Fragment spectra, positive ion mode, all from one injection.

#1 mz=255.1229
strong (>30%): 107.086 [C8H11+ loss of C5H8O5] 135.081 [C9H11O+ loss of C4H8O4] 163.076 [C10H11O2+ loss of C3H8O3]
medium (5-30%): 167.107 [C10H15O2+ loss of C3H4O3] 195.102 [C11H15O3+ loss of C2H4O2] 195.138 227.128 [C12H19O4+ loss of CO]
weak (<5%): 79.054 91.054 105.070 109.101 136.088 139.075 151.112 177.091 181.086 223.096 255.123 [C13H19O5+ precursor]
ID: Composition C13H19O5+; not identified further. Retention time: 521 s.

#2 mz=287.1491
strong (>30%): 107.086 [C8H11+ loss of C6H12O6] 135.081 [C9H11O+ loss of C5H12O5] 163.076 167.107 [C10H15O2+ loss of C4H8O4] 195.102 [C11H15O3+ loss of C3H8O3] 255.123 [C13H19O5+ loss of CH4O]
medium (5-30%): 227.128 [C12H19O4+ loss of C2H4O2]
weak (<5%): 79.055 91.054 133.065 151.112 177.092 181.086 198.136 223.097 [C12H15O4+ loss of C2H8O2] 234.156
ID: Likely formula C14H22O6 ([M+H]+, ion C14H23O6+). Retention time: 521 s.

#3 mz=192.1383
strong (>30%): 119.049 [C8H7O+ loss of C4H11N] 192.138 [C12H18NO+ precursor]
medium (5-30%): 100.076 [C5H10NO+ loss of C7H8] 128.019
weak (<5%): 91.054 100.024 105.003 109.065 110.009 146.030 151.035
ID: Composition C12H18NO+; not identified further. Likely class: Benzene and substituted derivatives. Retention time: 523 s.

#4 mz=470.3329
strong (>30%): 87.044 [C4H7O2+] 117.091 [C6H13O2+] 145.086 [C7H13O3+]
medium (5-30%): 101.060 [C5H9O2+] 115.076 [C6H11O2+] 175.133 [C9H19O3+]
weak (<5%): 80.948 98.861 110.998 111.080 203.127 [C10H19O4+] 233.176 453.298
ID: Likely formula C22H44O9 ([M+NH4]+, ion C22H48NO9+). Retention time: 524 s.

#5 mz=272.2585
strong (>30%): 254.248 [C16H32NO+ loss of H2O] 272.259 [C16H34NO2+ precursor]
medium (5-30%): 86.060 [C4H8NO+ loss of C12H26O] 100.076 [C5H10NO+ loss of C11H24O] 195.138 255.159
weak (<5%): 100.111 109.101 118.086 212.238 227.176 255.122
ID: Likely formula C16H33NO2 ([M+H]+, ion C16H34NO2+). Retention time: 525 s.
Ranked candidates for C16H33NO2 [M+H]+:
CCCCCCCCCCCCN1CCOC(O)C1 (in silico) (0.11)
none of these (0.89)

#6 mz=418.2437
strong (>30%): 111.044 [C6H7O2+] 129.055 [C6H9O3+] 201.112 [C10H17O4+] 401.218 [C20H33O8+ loss of NH3]
medium (5-30%): 83.049 [C5H7O+] 101.060 [C5H9O2+] 147.065 [C6H11O4+] 183.102 [C10H15O3+] 255.160 [C14H23O4+ loss of C6H13NO4] 329.160
weak (<5%): 90.977 165.092 189.238 263.129 311.150 368.972 383.208
ID: [M+NH4]+ of C20H32O8. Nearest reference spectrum (AA-BD)2 cylic, O=C1CCCCC(=O)OCCCCOC(=O)CCCCC(=O)OCCCCO1; the fit is partial, so an isomer is as likely. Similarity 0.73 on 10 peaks. Retention time: 526 s.

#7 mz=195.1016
strong (>30%): 135.081 [C9H11O+ loss of C2H4O2] 163.076 [C10H11O2+ loss of CH4O]
medium (5-30%): 89.060 107.086 [C8H11+ loss of C3H4O3] 117.070 [C9H9+ loss of C2H6O3] 145.065 177.091
weak (<5%): 79.055 [C6H7+ loss of C5H8O3] 91.054 [C7H7+ loss of C4H8O3] 93.070 [C7H9+ loss of C4H6O3] 95.049 [C6H7O+ loss of C5H8O2] 105.070 [C8H9+ loss of C3H6O3] 109.065 [C7H9O+ loss of C4H6O2] 115.054 119.085 121.101 133.086 136.047 136.076 137.097 138.067 149.096 153.055 153.066 153.091 195.102 [C11H15O3+ precursor]
ID: Level 3: related to the [M+H]+ ion of 2,6-Dimethoxy-4-methylphenol, COc1cc(C)cc(OC)c1O, with +C2H2 (+26.0157 Da). That gives C11H14O3 ([M+H]+). Most simply C2H2 more (two carbons and a double bond), position undetermined. The link is tentative. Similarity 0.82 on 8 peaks. Retention time: 526 s.

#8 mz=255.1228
strong (>30%): 107.086 [C8H11+ loss of C5H8O5] 135.081 [C9H11O+ loss of C4H8O4] 163.075 [C10H11O2+ loss of C3H8O3]
medium (5-30%): 117.070 [C9H9+ loss of C4H10O5] 167.107 [C10H15O2+ loss of C3H4O3] 177.091 [C11H13O2+ loss of C2H6O3] 195.102 [C11H15O3+ loss of C2H4O2] 227.128 [C12H19O4+ loss of CO]
weak (<5%): 79.054 91.054 105.070 109.101 139.112 145.065 151.112 181.086 195.138
ID: Composition C13H19O5+; not identified further. Retention time: 527 s.

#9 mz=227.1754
strong (>30%): 100.112 [C6H14N+ loss of C6H9NO2] 107.086 [C8H11+ loss of C4H12N2O2] 135.081 [C9H11O+ loss of C3H12N2O] 209.165 [C12H21N2O+ loss of H2O] 227.176 [C12H23N2O2+ precursor]
medium (5-30%): 90.977 93.070 [C7H9+ loss of C5H14N2O2] 163.076 167.107 [C10H15O2+ loss of C2H8N2] 195.102
weak (<5%): 79.054 83.086 [C6H11+ loss of C6H12N2O2] 91.054 105.070 109.065 117.070 117.139 127.087 139.087 139.112 145.065 153.091 158.964 163.002 177.091 181.086
ID: Best ion formula, uncertain: C12H23N2O2+. Retention time: 529 s.

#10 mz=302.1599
strong (>30%): 133.065 [C9H9O+ loss of C5H15NO5] 161.060 [C10H9O2+ loss of C4H15NO4] 193.086 [C11H13O3+ loss of C3H11NO3] 225.112 [C12H17O4+ loss of C2H7NO2] 253.107 [C13H17O5+ loss of CH7NO]
medium (5-30%): 105.070 [C8H9+ loss of C6H15NO6] 151.076 [C9H11O2+ loss of C5H13NO4] 221.081 [C12H13O4+ loss of C2H11NO2]
weak (<5%): 121.101 165.091 175.076 177.091 179.070 285.133
ID: Likely formula C14H20O6 ([M+NH4]+, ion C14H24NO6+). Retention time: 529 s.
Ranked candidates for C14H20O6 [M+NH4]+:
trimethyl (2S,3S)-bicyclo[2.2.2]octane-1,2,3-tricarboxylate, COC(=O)C1C2CCC(C(=O)OC)(CC2)C1C(=O)OC (0.13)
none of these (0.87)

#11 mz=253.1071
strong (>30%): 133.065 [C9H9O+ loss of C4H8O4] 161.060 [C10H9O2+ loss of C3H8O3] 193.086 [C11H13O3+ loss of C2H4O2]
medium (5-30%): 105.070 [C8H9+ loss of C5H8O5] 151.076 [C9H11O2+ loss of C4H6O3] 225.112 [C12H17O4+ loss of CO]
weak (<5%): 79.054 103.054 121.101 165.091 175.075 179.070 [C10H11O3+ loss of C3H6O2] 221.081
ID: Composition C13H17O5+; not identified further. Retention time: 530 s.

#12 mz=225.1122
strong (>30%): 105.070 [C8H9+ loss of C4H8O4] 133.065 [C9H9O+ loss of C3H8O3] 161.060 [C10H9O2+ loss of C2H8O2]
medium (5-30%): 151.076 [C9H11O2+ loss of C3H6O2] 179.070 [C10H11O3+ loss of C2H6O] 193.086
weak (<5%): 79.054 [C6H7+ loss of C6H10O4] 91.054 [C7H7+ loss of C5H10O4] 103.054 107.086 [C8H11+ loss of C4H6O4] 117.070 119.085 121.101 123.081 [C8H11O+ loss of C4H6O3] 125.071 149.060 165.091 207.140 225.109
ID: Level 3: related to the [M+H]+ ion of Ethyl caffeate, CCOC(=O)C=Cc1ccc(O)c(O)c1, with +CH4 (+16.0313 Da). That gives C12H16O4 ([M+H]+). The formula is firmer than the structure. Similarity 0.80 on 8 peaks. Possibly an in-source product of scan 10. Retention time: 531 s.

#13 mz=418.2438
strong (>30%): 111.044 [C6H7O2+] 129.055 [C6H9O3+] 147.065 [C6H11O4+] 201.112 [C10H17O4+] 401.218 [C20H33O8+ loss of NH3]
medium (5-30%): 83.049 [C5H7O+] 101.060 [C5H9O2+] 183.102 [C10H15O3+] 255.160 [C14H23O4+ loss of C6H13NO4] 329.160
weak (<5%): 79.054 90.977 99.044 109.909 311.150 353.227 371.981 383.207
ID: Tentative: (AA-BD)2 cylic (C20H32O8, [M+NH4]+), O1CCCCOC(=O)CCCCC(=O)OCCCCOC(=O)CCCCC1=O, or a close isomer. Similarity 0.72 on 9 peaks. Retention time: 532 s.

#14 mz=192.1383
strong (>30%): 119.049 [C8H7O+ loss of C4H11N] 192.138 [C12H18NO+ precursor]
medium (5-30%): 100.076 [C5H10NO+ loss of C7H8] 128.019
weak (<5%): 82.014 91.054 100.024 105.003 109.065 110.009 146.030
ID: Composition C12H18NO+; not identified further. Likely class: Benzene and substituted derivatives. Retention time: 533 s.

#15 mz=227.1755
strong (>30%): 100.112 [C6H14N+ loss of C6H9NO2] 209.165 [C12H21N2O+ loss of H2O] 227.176 [C12H23N2O2+ precursor]
medium (5-30%): 90.977 107.086 [C8H11+ loss of C4H12N2O2]
weak (<5%): 83.086 93.070 117.139 135.081 139.075 139.087 158.964 163.076 167.071 167.107
ID: Composition C12H23N2O2+; not identified further. Retention time: 534 s.

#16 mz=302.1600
strong (>30%): 133.065 [C9H9O+ loss of C5H15NO5] 161.060 [C10H9O2+ loss of C4H15NO4] 193.086 [C11H13O3+ loss of C3H11NO3] 225.112 [C12H17O4+ loss of C2H7NO2] 253.107 [C13H17O5+ loss of CH7NO]
medium (5-30%): 105.070 [C8H9+ loss of C6H15NO6] 121.101 [C9H13+ loss of C5H11NO6] 151.076 [C9H11O2+ loss of C5H13NO4] 165.091 [C10H13O2+ loss of C4H11NO4] 179.070 211.097 [C11H15O4+ loss of C3H9NO2] 221.081 [C12H13O4+ loss of C2H11NO2]
weak (<5%): 91.055 93.070 117.070 119.086 123.081 [C8H11O+ loss of C6H13NO5] 177.092 189.055 193.123 207.066 221.117 237.908 239.091 267.125 267.195 271.117 285.133
ID: Likely formula C14H20O6 ([M+NH4]+, ion C14H24NO6+). Retention time: 535 s.
Ranked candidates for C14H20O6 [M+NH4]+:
trimethyl (2S,3S)-bicyclo[2.2.2]octane-1,2,3-tricarboxylate, COC(=O)C1C2CCC(C(=O)OC)(CC2)C1C(=O)OC (0.13)
none of these (0.87)

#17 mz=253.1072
strong (>30%): 105.070 [C8H9+ loss of C5H8O5] 133.065 [C9H9O+ loss of C4H8O4] 161.060 [C10H9O2+ loss of C3H8O3] 193.086 [C11H13O3+ loss of C2H4O2]
medium (5-30%): 79.055 [C6H7+ loss of C7H10O5] 93.070 [C7H9+ loss of C6H8O5] 95.086 [C7H11+ loss of C6H6O5] 107.086 [C8H11+ loss of C5H6O5] 109.065 [C7H9O+ loss of C6H8O4] 109.101 [C8H13+ loss of C5H4O5] 117.070 [C9H9+ loss of C4H8O5] 119.085 [C9H11+ loss of C4H6O5] 121.101 [C9H13+ loss of C4H4O5] 123.080 [C8H11O+ loss of C5H6O4] 133.101 [C10H13+ loss of C3H4O5] 137.096 [C9H13O+ loss of C4H4O4] 147.117 [C11H15+ loss of C2H2O5] 151.075 [C9H11O2+ loss of C4H6O3] 165.092 [C10H13O2+ loss of C3H4O3] 175.148 179.070 [C10H11O3+ loss of C3H6O2] 184.889 221.081 [C12H13O4+ loss of CH4O] 235.170
weak (<5%): 81.070 [C6H9+ loss of C7H8O5] 149.096 [C10H13O+ loss of C3H4O4] 217.158 235.133
ID: Composition C13H17O5+; not identified further. Retention time: 536 s.

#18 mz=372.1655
strong (>30%): 159.081 [C11H11O+] 203.070 [C12H11O3+ loss of C5H15NO5] 235.097 [C13H15O4+ loss of C4H11NO4] 245.081 [C14H13O4+ loss of C3H13NO4] 323.113 [C16H19O7+ loss of CH7NO]
medium (5-30%): 131.086 [C10H11+] 171.044 [C11H7O2+] 189.055 [C11H9O3+ loss of C6H17NO5] 217.050 217.086 231.065 263.092 [C14H15O5+ loss of C3H11NO3] 295.118 [C15H19O6+ loss of C2H7NO2] 309.097 [C15H17O7+ loss of C2H9NO]
weak (<5%): 80.948 89.060 91.054 133.101 144.057 153.055 175.075 187.076 191.108 221.081 [C12H13O4+ loss of C5H13NO4] 235.061 249.076 291.086 [C15H15O6+ loss of C2H11NO2] 355.142
ID: Likely formula C17H22O8 ([M+NH4]+, ion C17H26NO8+). Retention time: 537 s.

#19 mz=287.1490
strong (>30%): 107.086 [C8H11+ loss of C6H12O6] 135.080 [C9H11O+ loss of C5H12O5] 163.075 195.102 [C11H15O3+ loss of C3H8O3]
medium (5-30%): 167.107 [C10H15O2+ loss of C4H8O4] 177.091 [C11H13O2+ loss of C3H10O4] 223.097 [C12H15O4+ loss of C2H8O2] 227.128 [C12H19O4+ loss of C2H4O2] 255.123 [C13H19O5+ loss of CH4O]
weak (<5%): 79.054 91.054 93.070 105.070 117.070 121.065 149.060 [C9H9O2+ loss of C5H14O4] 151.112 153.091 181.086 213.112
ID: Likely formula C14H22O6 ([M+H]+, ion C14H23O6+). Retention time: 537 s.

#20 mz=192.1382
strong (>30%): 119.049 [C8H7O+ loss of C4H11N] 192.138 [C12H18NO+ precursor]
medium (5-30%): 100.076 [C5H10NO+ loss of C7H8] 128.019
weak (<5%): 82.014 91.054 100.024 105.003 109.065 110.009 146.030 174.101
ID: Composition C12H18NO+; not identified further. Likely class: Benzene and substituted derivatives. Retention time: 539 s.

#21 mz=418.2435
strong (>30%): 111.044 [C6H7O2+] 129.055 [C6H9O3+] 201.112 [C10H17O4+] 401.217 [C20H33O8+ loss of NH3]
medium (5-30%): 101.060 [C5H9O2+] 147.065 [C6H11O4+] 183.102 [C10H15O3+] 255.158 329.159
weak (<5%): 80.948 83.049 [C5H7O+] 90.977 91.928 109.064 194.845 226.924 235.096 263.165 311.150 383.209
ID: Level 3: C20H32O8 | [M+NH4]+ | (AA-BD)2 cylic or isomer | O=C1CCCCC(=O)OCCCCOC(=O)CCCCC(=O)OCCCCO1. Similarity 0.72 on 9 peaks. Retention time: 539 s.

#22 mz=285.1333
strong (>30%): 105.070 [C8H9+ loss of C6H12O6] 133.065 [C9H9O+ loss of C5H12O5] 161.060 165.091 [C10H13O2+ loss of C4H8O4] 193.086 [C11H13O3+ loss of C3H8O3] 221.081 [C12H13O4+ loss of C2H8O2]
medium (5-30%): 93.070 [C7H9+ loss of C7H12O6] 105.034 [C7H5O+ loss of C7H16O5] 137.060 [C8H9O2+ loss of C6H12O4] 165.055 [C9H9O3+ loss of C5H12O3] 177.091 [C11H13O2+ loss of C3H8O4] 179.071 [C10H11O3+ loss of C4H10O3] 189.055 [C11H9O3+ loss of C3H12O3] 211.097 [C11H15O4+ loss of C3H6O2] 225.112 [C12H17O4+ loss of C2H4O2] 253.108 [C13H17O5+ loss of CH4O]
weak (<5%): 80.948 91.054 107.086 117.070 121.065 121.101 123.081 132.057 137.096 145.065 151.076 240.232
ID: Likely formula C14H20O6 ([M+H]+, ion C14H21O6+). Retention time: 542 s.

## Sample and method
Source given for the study: environmental samples
Acquired on: Q Exactive
Study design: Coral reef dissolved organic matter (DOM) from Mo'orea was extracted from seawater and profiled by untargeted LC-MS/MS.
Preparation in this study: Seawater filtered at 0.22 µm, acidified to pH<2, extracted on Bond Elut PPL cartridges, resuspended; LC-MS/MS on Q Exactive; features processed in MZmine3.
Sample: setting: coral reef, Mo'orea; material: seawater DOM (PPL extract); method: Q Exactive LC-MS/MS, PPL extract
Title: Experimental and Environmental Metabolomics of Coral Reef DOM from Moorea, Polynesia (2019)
